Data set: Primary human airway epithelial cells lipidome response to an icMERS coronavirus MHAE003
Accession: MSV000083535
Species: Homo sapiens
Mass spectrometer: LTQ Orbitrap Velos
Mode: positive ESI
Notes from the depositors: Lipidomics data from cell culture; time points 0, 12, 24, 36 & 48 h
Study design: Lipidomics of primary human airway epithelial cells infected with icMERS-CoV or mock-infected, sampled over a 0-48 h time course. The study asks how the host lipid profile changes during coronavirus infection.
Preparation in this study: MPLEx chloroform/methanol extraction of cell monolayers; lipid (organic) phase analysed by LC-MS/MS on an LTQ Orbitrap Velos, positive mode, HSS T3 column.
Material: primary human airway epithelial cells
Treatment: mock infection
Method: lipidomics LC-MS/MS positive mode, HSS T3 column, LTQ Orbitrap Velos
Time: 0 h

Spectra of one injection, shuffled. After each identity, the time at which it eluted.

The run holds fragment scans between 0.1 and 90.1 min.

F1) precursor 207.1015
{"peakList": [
  {"MZ": 105.0697, "height": 2},
  {"MZ": 107.0856, "height": 2},
  {"MZ": 119.0856, "height": 2},
  {"MZ": 121.0645, "height": 2},
  {"MZ": 121.1011, "height": 3, "label": "C9H13+ (C3H2O3 lost)"},
  {"MZ": 123.0804, "height": 4, "label": "C8H11O+ (C4H4O2 lost)"},
  {"MZ": 123.1170, "height": 2},
  {"MZ": 125.0708, "height": 4},
  {"MZ": 133.0649, "height": 4, "label": "C9H9O+ (C3H6O2 lost)"},
  {"MZ": 133.1010, "height": 6, "label": "C10H13+ (C2H2O3 lost)"},
  {"MZ": 135.0805, "height": 3, "label": "C9H11O+ (C3H4O2 lost)"},
  {"MZ": 135.1166, "height": 2},
  {"MZ": 137.0960, "height": 4, "label": "C9H13O+ (C3H2O2 lost)"},
  {"MZ": 147.0806, "height": 5, "label": "C10H11O+ (C2H4O2 lost)"},
  {"MZ": 147.1167, "height": 3},
  {"MZ": 149.0595, "height": 3},
  {"MZ": 149.0960, "height": 12, "label": "C10H13O+ (C2H2O2 lost)"},
  {"MZ": 149.1323, "height": 2},
  {"MZ": 151.0754, "height": 7, "label": "C9H11O2+ (C3H4O lost)"},
  {"MZ": 151.1116, "height": 4, "label": "C10H15O+ (C2O2 lost)"},
  {"MZ": 161.0596, "height": 2},
  {"MZ": 161.0961, "height": 8, "label": "C11H13O+ (CH2O2 lost)"},
  {"MZ": 161.1325, "height": 6},
  {"MZ": 163.1119, "height": 2},
  {"MZ": 165.0908, "height": 5, "label": "C10H13O2+ (C2H2O lost)"},
  {"MZ": 165.1274, "height": 4},
  {"MZ": 179.0705, "height": 4, "label": "C10H11O3+ (C2H4 lost)"},
  {"MZ": 179.1067, "height": 4, "label": "C11H15O2+ (CO lost)"},
  {"MZ": 179.1429, "height": 3},
  {"MZ": 189.0909, "height": 79, "label": "C12H13O2+ (H2O lost)"},
  {"MZ": 189.1280, "height": 7},
  {"MZ": 189.1631, "height": 6},
  {"MZ": 190.0811, "height": 3},
  {"MZ": 207.1015, "height": 100, "label": "precursor"}
]}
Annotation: Composition C12H15O3+; not identified further. Eluted at 7.1 min.

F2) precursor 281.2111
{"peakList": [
  {"MZ": 95.0855, "height": 15, "label": "C7H11+"},
  {"MZ": 107.0855, "height": 10, "label": "C8H11+"},
  {"MZ": 109.1012, "height": 26, "label": "C8H13+"},
  {"MZ": 113.0595, "height": 9, "label": "C6H9O2+"},
  {"MZ": 115.0389, "height": 9, "label": "C5H7O3+"},
  {"MZ": 121.1012, "height": 16, "label": "C9H13+"},
  {"MZ": 123.0803, "height": 11, "label": "C8H11O+"},
  {"MZ": 123.1167, "height": 25, "label": "C9H15+"},
  {"MZ": 125.0960, "height": 12, "label": "C8H13O+"},
  {"MZ": 127.1119, "height": 7, "label": "C8H15O+"},
  {"MZ": 133.1013, "height": 8, "label": "C10H13+"},
  {"MZ": 135.1167, "height": 11, "label": "C10H15+"},
  {"MZ": 137.0959, "height": 11, "label": "C9H13O+"},
  {"MZ": 139.1116, "height": 12, "label": "C9H15O+"},
  {"MZ": 149.0596, "height": 20, "label": "C9H9O2+"},
  {"MZ": 149.1322, "height": 13, "label": "C11H17+"},
  {"MZ": 151.1113, "height": 8, "label": "C10H15O+"},
  {"MZ": 151.1479, "height": 15, "label": "C11H19+"},
  {"MZ": 163.1479, "height": 7, "label": "C12H19+"},
  {"MZ": 164.0831, "height": 12, "label": "C10H12O2+•"},
  {"MZ": 165.1272, "height": 7, "label": "C11H17O+"},
  {"MZ": 177.1636, "height": 7, "label": "C13H21+"},
  {"MZ": 179.1062, "height": 7, "label": "C11H15O2+"},
  {"MZ": 182.1537, "height": 9},
  {"MZ": 205.1582, "height": 8, "label": "C14H21O+ (C3H8O2 lost)"},
  {"MZ": 207.1376, "height": 7, "label": "C13H19O2+ (C4H10O lost)"},
  {"MZ": 217.1945, "height": 7, "label": "C16H25+ (CH2O2 + H2O lost)"},
  {"MZ": 221.1895, "height": 11, "label": "C15H25O+ (C2H4O2 lost)"},
  {"MZ": 223.1687, "height": 6, "label": "C14H23O2+ (C3H6O lost)"},
  {"MZ": 224.2005, "height": 15},
  {"MZ": 235.2058, "height": 10, "label": "C16H27O+ (CH2O2 lost)"},
  {"MZ": 245.1509, "height": 7},
  {"MZ": 245.1899, "height": 13, "label": "C17H25O+ (2 H2O lost)"},
  {"MZ": 263.1615, "height": 8},
  {"MZ": 263.1998, "height": 29, "label": "C17H27O2+ (H2O lost)"},
  {"MZ": 281.2092, "height": 100, "label": "precursor"}
]}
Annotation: Composition C17H29O3+; not identified further. Eluted at 9.6 min.

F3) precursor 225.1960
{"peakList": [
  {"MZ": 95.0856, "height": 1},
  {"MZ": 99.0553, "height": 1},
  {"MZ": 109.0649, "height": 1},
  {"MZ": 109.1013, "height": 1},
  {"MZ": 112.1119, "height": 1},
  {"MZ": 113.0597, "height": 3},
  {"MZ": 121.1010, "height": 1, "label": "C9H13+"},
  {"MZ": 123.0804, "height": 1},
  {"MZ": 123.1166, "height": 1},
  {"MZ": 124.1121, "height": 1},
  {"MZ": 125.0597, "height": 1},
  {"MZ": 126.0913, "height": 3, "label": "C7H12NO+ (C6H13N lost)"},
  {"MZ": 137.0959, "height": 1},
  {"MZ": 138.0913, "height": 1},
  {"MZ": 138.1274, "height": 1},
  {"MZ": 139.0754, "height": 1},
  {"MZ": 149.1323, "height": 2, "label": "C11H17+ (C2H8N2O lost)"},
  {"MZ": 151.0752, "height": 1},
  {"MZ": 151.1116, "height": 2, "label": "C10H15O+ (C3H10N2 lost)"},
  {"MZ": 155.0713, "height": 2},
  {"MZ": 155.1178, "height": 36, "label": "C8H15N2O+ (C5H10 lost)"},
  {"MZ": 161.1325, "height": 1},
  {"MZ": 165.0909, "height": 1},
  {"MZ": 165.1274, "height": 2, "label": "C11H17O+ (C2H8N2 lost)"},
  {"MZ": 167.1432, "height": 1},
  {"MZ": 168.1383, "height": 1},
  {"MZ": 179.1431, "height": 2, "label": "C12H19O+ (CH6N2 lost)"},
  {"MZ": 180.1744, "height": 9, "label": "C12H22N+ (CH3NO lost)"},
  {"MZ": 182.1536, "height": 1, "label": "C11H20NO+ (C2H5N lost)"},
  {"MZ": 189.1273, "height": 1},
  {"MZ": 189.1634, "height": 1},
  {"MZ": 207.1379, "height": 3},
  {"MZ": 207.1557, "height": 1},
  {"MZ": 207.1852, "height": 1},
  {"MZ": 208.1693, "height": 7, "label": "C13H22NO+ (NH3 lost)"},
  {"MZ": 225.1961, "height": 100, "label": "precursor"}
]}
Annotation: C13H25N2O+; most likely C13H24N2O as [M+H]+. No structure assigned. Eluted at 6.3 min.

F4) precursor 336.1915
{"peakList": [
  {"MZ": 107.0493, "height": 3},
  {"MZ": 151.0502, "height": 5, "label": "C7H7N2O2+"},
  {"MZ": 162.1275, "height": 4},
  {"MZ": 164.1074, "height": 2},
  {"MZ": 168.0765, "height": 17, "label": "C7H10N3O2+"},
  {"MZ": 204.1381, "height": 5, "label": "C13H18NO+"},
  {"MZ": 207.1123, "height": 5, "label": "C11H15N2O2+"},
  {"MZ": 218.1538, "height": 2},
  {"MZ": 222.1483, "height": 3},
  {"MZ": 234.1234, "height": 2},
  {"MZ": 252.1342, "height": 100, "label": "C12H18N3O3+ (C5H8O lost)"},
  {"MZ": 278.1794, "height": 3},
  {"MZ": 291.2064, "height": 9},
  {"MZ": 318.1814, "height": 28, "label": "C17H24N3O3+ (H2O lost)"}
]}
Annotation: Formula C17H25N3O4 ([M+H]+), rings plus double bonds: 7. No structure assigned. Eluted at 7.5 min.

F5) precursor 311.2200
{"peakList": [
  {"MZ": 95.0857, "height": 8, "label": "C7H11+"},
  {"MZ": 97.0646, "height": 6, "label": "C6H9O+"},
  {"MZ": 109.1014, "height": 13, "label": "C8H13+"},
  {"MZ": 111.0808, "height": 7, "label": "C7H11O+"},
  {"MZ": 113.0600, "height": 5, "label": "C6H9O2+"},
  {"MZ": 119.0493, "height": 6, "label": "C8H7O+"},
  {"MZ": 121.1014, "height": 8, "label": "C9H13+"},
  {"MZ": 123.0802, "height": 8, "label": "C8H11O+"},
  {"MZ": 123.1169, "height": 15, "label": "C9H15+"},
  {"MZ": 125.0962, "height": 6, "label": "C8H13O+"},
  {"MZ": 127.1115, "height": 6, "label": "C8H15O+"},
  {"MZ": 135.1171, "height": 5, "label": "C10H15+"},
  {"MZ": 137.0959, "height": 8, "label": "C9H13O+"},
  {"MZ": 137.1319, "height": 6, "label": "C10H17+"},
  {"MZ": 143.0314, "height": 8},
  {"MZ": 149.0600, "height": 6, "label": "C9H9O2+"},
  {"MZ": 149.1324, "height": 8, "label": "C11H17+"},
  {"MZ": 151.1478, "height": 6, "label": "C11H19+"},
  {"MZ": 153.0905, "height": 11, "label": "C9H13O2+"},
  {"MZ": 165.0892, "height": 10},
  {"MZ": 167.1066, "height": 21, "label": "C10H15O2+"},
  {"MZ": 168.1119, "height": 7},
  {"MZ": 181.1222, "height": 17, "label": "C11H17O2+"},
  {"MZ": 195.0988, "height": 12},
  {"MZ": 195.1380, "height": 16, "label": "C12H19O2+"},
  {"MZ": 223.2052, "height": 7, "label": "C15H27O+ (C3H4O3 lost)"},
  {"MZ": 241.1395, "height": 9},
  {"MZ": 251.1628, "height": 5, "label": "C15H23O3+ (C3H8O lost)"},
  {"MZ": 251.2001, "height": 26, "label": "C16H27O2+ (C2H4O2 lost)"},
  {"MZ": 265.2162, "height": 7, "label": "C17H29O2+ (CH2O2 lost)"},
  {"MZ": 275.2002, "height": 12, "label": "C18H27O2+ (2 H2O lost)"},
  {"MZ": 278.1798, "height": 12},
  {"MZ": 293.1723, "height": 6},
  {"MZ": 293.2108, "height": 31, "label": "C18H29O3+ (H2O lost)"},
  {"MZ": 293.2467, "height": 6},
  {"MZ": 311.2218, "height": 100, "label": "precursor"}
]}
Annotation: Best ion formula, uncertain: C18H31O4+. Eluted at 7.4 min.

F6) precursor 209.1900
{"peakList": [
  {"MZ": 93.0699, "height": 1, "label": "C7H9+"},
  {"MZ": 95.0856, "height": 2, "label": "C7H11+"},
  {"MZ": 97.0649, "height": 7, "label": "C6H9O+"},
  {"MZ": 97.1013, "height": 1},
  {"MZ": 107.0855, "height": 2, "label": "C8H11+"},
  {"MZ": 109.1012, "height": 2, "label": "C8H13+"},
  {"MZ": 111.0805, "height": 8, "label": "C7H11O+ (C7H14 lost)"},
  {"MZ": 121.1011, "height": 3, "label": "C9H13+ (C5H12O lost)"},
  {"MZ": 123.0802, "height": 1},
  {"MZ": 123.1168, "height": 1, "label": "C9H15+ (C5H10O lost)"},
  {"MZ": 125.0960, "height": 13, "label": "C8H13O+ (C6H12 lost)"},
  {"MZ": 135.0804, "height": 1},
  {"MZ": 135.1167, "height": 3, "label": "C10H15+ (C4H10O lost)"},
  {"MZ": 137.0958, "height": 1},
  {"MZ": 137.1325, "height": 1, "label": "C10H17+ (C4H8O lost)"},
  {"MZ": 138.1036, "height": 1},
  {"MZ": 139.1117, "height": 26, "label": "C9H15O+ (C5H10 lost)"},
  {"MZ": 149.0232, "height": 2},
  {"MZ": 149.1324, "height": 1, "label": "C11H17+ (C3H8O lost)"},
  {"MZ": 151.1117, "height": 1},
  {"MZ": 151.1482, "height": 1},
  {"MZ": 152.1069, "height": 2},
  {"MZ": 153.1272, "height": 12, "label": "C10H17O+ (C4H8 lost)"},
  {"MZ": 163.1481, "height": 1},
  {"MZ": 167.1430, "height": 2, "label": "C11H19O+ (C3H6 lost)"},
  {"MZ": 191.1439, "height": 1},
  {"MZ": 191.1793, "height": 7, "label": "C14H23+ (H2O lost)"},
  {"MZ": 209.1897, "height": 100, "label": "precursor"}
]}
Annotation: Composition C14H25O+; not identified further. Eluted at 14.2 min.

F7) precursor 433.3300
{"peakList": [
  {"MZ": 97.0648, "height": 39, "label": "C6H9O+"},
  {"MZ": 98.9842, "height": 23},
  {"MZ": 109.0650, "height": 6, "label": "C7H9O+"},
  {"MZ": 109.1012, "height": 10, "label": "C8H13+"},
  {"MZ": 121.1009, "height": 5, "label": "C9H13+"},
  {"MZ": 123.0806, "height": 4, "label": "C8H11O+"},
  {"MZ": 123.1167, "height": 4, "label": "C9H15+"},
  {"MZ": 125.0596, "height": 4, "label": "C7H9O2+"},
  {"MZ": 127.1116, "height": 14, "label": "C8H15O+"},
  {"MZ": 135.1165, "height": 5, "label": "C10H15+"},
  {"MZ": 147.0916, "height": 6},
  {"MZ": 147.1168, "height": 5, "label": "C11H15+"},
  {"MZ": 149.1324, "height": 5, "label": "C11H17+"},
  {"MZ": 159.1170, "height": 4, "label": "C12H15+"},
  {"MZ": 163.1118, "height": 6, "label": "C11H15O+"},
  {"MZ": 165.1021, "height": 28},
  {"MZ": 173.1322, "height": 4, "label": "C13H17+"},
  {"MZ": 175.1114, "height": 4, "label": "C12H15O+"},
  {"MZ": 177.1272, "height": 28, "label": "C12H17O+"},
  {"MZ": 183.1125, "height": 4},
  {"MZ": 203.1792, "height": 9, "label": "C15H23+"},
  {"MZ": 210.9495, "height": 4},
  {"MZ": 229.1590, "height": 4, "label": "C16H21O+"},
  {"MZ": 269.1897, "height": 13},
  {"MZ": 271.2058, "height": 5, "label": "C19H27O+"},
  {"MZ": 297.2207, "height": 4},
  {"MZ": 299.2371, "height": 4, "label": "C21H31O+"},
  {"MZ": 311.2365, "height": 5},
  {"MZ": 331.1297, "height": 18},
  {"MZ": 332.1336, "height": 43},
  {"MZ": 379.2994, "height": 39, "label": "C27H39O+ (3 H2O lost)"},
  {"MZ": 387.1924, "height": 4},
  {"MZ": 388.1961, "height": 31},
  {"MZ": 397.3097, "height": 69, "label": "C27H41O2+ (2 H2O lost)"},
  {"MZ": 415.3197, "height": 26, "label": "C27H43O3+ (H2O lost)"},
  {"MZ": 433.3307, "height": 100, "label": "precursor"}
]}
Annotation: C27H45O4+; most likely C27H44O4 as [M+H]+. No structure assigned. Eluted at 10.2 min.
Ranked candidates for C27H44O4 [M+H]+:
  CC(CCC(O)C(C)(C)O)C1CCC2C3C(O)CC4=CC(=O)CCC4(C)C3CCC12C (in silico) (0.07)
  CC(CCC(O)C(C)(C)O)C1CCC2C3CC(O)C4=CC(=O)CCC4(C)C3CCC12C (0.03)
  other (0.90)

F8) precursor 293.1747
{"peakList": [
  {"MZ": 109.1012, "height": 21, "label": "C8H13+"},
  {"MZ": 121.0283, "height": 3, "label": "C7H5O2+"},
  {"MZ": 121.0647, "height": 1},
  {"MZ": 123.1173, "height": 2},
  {"MZ": 127.1115, "height": 1},
  {"MZ": 137.0959, "height": 2},
  {"MZ": 149.0597, "height": 56, "label": "C9H9O2+"},
  {"MZ": 209.1168, "height": 2},
  {"MZ": 237.1127, "height": 2, "label": "C13H17O4+ (C4H8 lost)"},
  {"MZ": 265.1798, "height": 2, "label": "C16H25O3+ (CO lost)"},
  {"MZ": 275.1624, "height": 1},
  {"MZ": 275.2004, "height": 2},
  {"MZ": 293.1742, "height": 100, "label": "precursor"}
]}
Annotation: Composition C17H25O4+; not identified further. Eluted at 13.2 min.

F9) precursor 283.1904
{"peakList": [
  {"MZ": 95.0856, "height": 10, "label": "C7H11+"},
  {"MZ": 97.1013, "height": 3},
  {"MZ": 107.0856, "height": 4, "label": "C8H11+"},
  {"MZ": 109.1012, "height": 23, "label": "C8H13+"},
  {"MZ": 121.1012, "height": 6, "label": "C9H13+"},
  {"MZ": 123.1168, "height": 13, "label": "C9H15+"},
  {"MZ": 135.0804, "height": 11, "label": "C9H11O+"},
  {"MZ": 135.1168, "height": 5, "label": "C10H15+"},
  {"MZ": 137.0962, "height": 7, "label": "C9H13O+"},
  {"MZ": 139.0754, "height": 10, "label": "C8H11O2+"},
  {"MZ": 149.0960, "height": 7, "label": "C10H13O+"},
  {"MZ": 149.1324, "height": 6, "label": "C11H17+"},
  {"MZ": 151.1481, "height": 13, "label": "C11H19+"},
  {"MZ": 153.0911, "height": 7, "label": "C9H13O2+"},
  {"MZ": 157.0494, "height": 6, "label": "C7H9O4+"},
  {"MZ": 163.1481, "height": 15, "label": "C12H19+"},
  {"MZ": 165.1637, "height": 26, "label": "C12H21+"},
  {"MZ": 173.1323, "height": 4},
  {"MZ": 181.0861, "height": 7, "label": "C10H13O3+"},
  {"MZ": 181.1585, "height": 6, "label": "C12H21O+"},
  {"MZ": 187.1479, "height": 4},
  {"MZ": 189.0910, "height": 3},
  {"MZ": 191.1430, "height": 14, "label": "C13H19O+ (C3H8O3 lost)"},
  {"MZ": 193.1585, "height": 7, "label": "C13H21O+ (C3H6O3 lost)"},
  {"MZ": 195.1378, "height": 100, "label": "C12H19O2+ (C4H8O2 lost)"},
  {"MZ": 205.1585, "height": 11, "label": "C14H21O+ (C2H6O3 lost)"},
  {"MZ": 207.1378, "height": 4, "label": "C13H19O2+ (C3H8O2 lost)"},
  {"MZ": 209.1164, "height": 4},
  {"MZ": 209.1535, "height": 41, "label": "C13H21O2+ (C3H6O2 lost)"},
  {"MZ": 223.1689, "height": 3},
  {"MZ": 233.1535, "height": 13, "label": "C15H21O2+ (CH6O2 lost)"},
  {"MZ": 237.1483, "height": 5, "label": "C14H21O3+ (C2H6O lost)"},
  {"MZ": 247.1692, "height": 3},
  {"MZ": 251.1642, "height": 10, "label": "C15H23O3+ (CH4O lost)"},
  {"MZ": 265.1794, "height": 6, "label": "C16H25O3+ (H2O lost)"},
  {"MZ": 265.2158, "height": 6}
]}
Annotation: C16H27O4+; most likely C16H26O4 as [M+H]+. No structure assigned. Eluted at 11.1 min.

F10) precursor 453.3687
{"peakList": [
  {"MZ": 208.1691, "height": 2},
  {"MZ": 209.2008, "height": 7, "label": "C13H25N2+"},
  {"MZ": 210.1849, "height": 100, "label": "C13H24NO+"},
  {"MZ": 226.1799, "height": 6, "label": "C13H24NO2+"},
  {"MZ": 227.2115, "height": 54, "label": "C13H27N2O+"},
  {"MZ": 228.1960, "height": 3},
  {"MZ": 245.1743, "height": 2},
  {"MZ": 308.1965, "height": 41, "label": "C18H28O4+•"},
  {"MZ": 390.2407, "height": 3},
  {"MZ": 390.2676, "height": 3},
  {"MZ": 408.2478, "height": 8},
  {"MZ": 417.3470, "height": 7, "label": "C26H45N2O2+ (2 H2O lost)"},
  {"MZ": 418.3308, "height": 8, "label": "C26H44NO3+ (H2O + NH3 lost)"},
  {"MZ": 435.3586, "height": 6, "label": "C26H47N2O3+ (H2O lost)"},
  {"MZ": 436.3419, "height": 5, "label": "C26H46NO4+ (NH3 lost)"}
]}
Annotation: Best ion formula, uncertain: C26H49N2O4+. Eluted at 7.5 min.

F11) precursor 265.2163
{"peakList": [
  {"MZ": 95.0857, "height": 30, "label": "C7H11+"},
  {"MZ": 97.0649, "height": 20, "label": "C6H9O+"},
  {"MZ": 97.1013, "height": 6, "label": "C7H13+"},
  {"MZ": 99.0805, "height": 4, "label": "C6H11O+"},
  {"MZ": 107.0856, "height": 7, "label": "C8H11+"},
  {"MZ": 109.1013, "height": 34, "label": "C8H13+"},
  {"MZ": 111.1169, "height": 21, "label": "C8H15+"},
  {"MZ": 119.0856, "height": 13, "label": "C9H11+"},
  {"MZ": 121.1012, "height": 10, "label": "C9H13+"},
  {"MZ": 123.0805, "height": 37, "label": "C8H11O+"},
  {"MZ": 123.1169, "height": 16, "label": "C9H15+"},
  {"MZ": 125.0961, "height": 14, "label": "C8H13O+"},
  {"MZ": 127.1118, "height": 8, "label": "C8H15O+"},
  {"MZ": 133.1013, "height": 8, "label": "C10H13+"},
  {"MZ": 135.1171, "height": 6, "label": "C10H15+"},
  {"MZ": 137.0961, "height": 8, "label": "C9H13O+"},
  {"MZ": 139.1118, "height": 6, "label": "C9H15O+"},
  {"MZ": 147.1170, "height": 5, "label": "C11H15+"},
  {"MZ": 149.0597, "height": 21},
  {"MZ": 149.1325, "height": 22, "label": "C11H17+"},
  {"MZ": 151.1482, "height": 74, "label": "C11H19+"},
  {"MZ": 159.1169, "height": 6},
  {"MZ": 163.1118, "height": 6, "label": "C11H15O+"},
  {"MZ": 163.1483, "height": 4, "label": "C12H19+"},
  {"MZ": 173.1326, "height": 5},
  {"MZ": 179.1067, "height": 13, "label": "C11H15O2+ (C6H14 lost)"},
  {"MZ": 187.1480, "height": 6, "label": "C14H19+ (C3H10O2 lost)"},
  {"MZ": 189.1636, "height": 20, "label": "C14H21+ (C3H8O2 lost)"},
  {"MZ": 191.1066, "height": 6},
  {"MZ": 207.1741, "height": 5, "label": "C14H23O+ (C3H6O lost)"},
  {"MZ": 209.1171, "height": 5},
  {"MZ": 219.1380, "height": 8},
  {"MZ": 229.1947, "height": 7, "label": "C17H25+ (2 H2O lost)"},
  {"MZ": 247.1693, "height": 11},
  {"MZ": 247.2052, "height": 9, "label": "C17H27O+ (H2O lost)"},
  {"MZ": 265.2158, "height": 100, "label": "precursor"}
]}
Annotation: Composition C17H29O2+; not identified further. Eluted at 8.9 min.
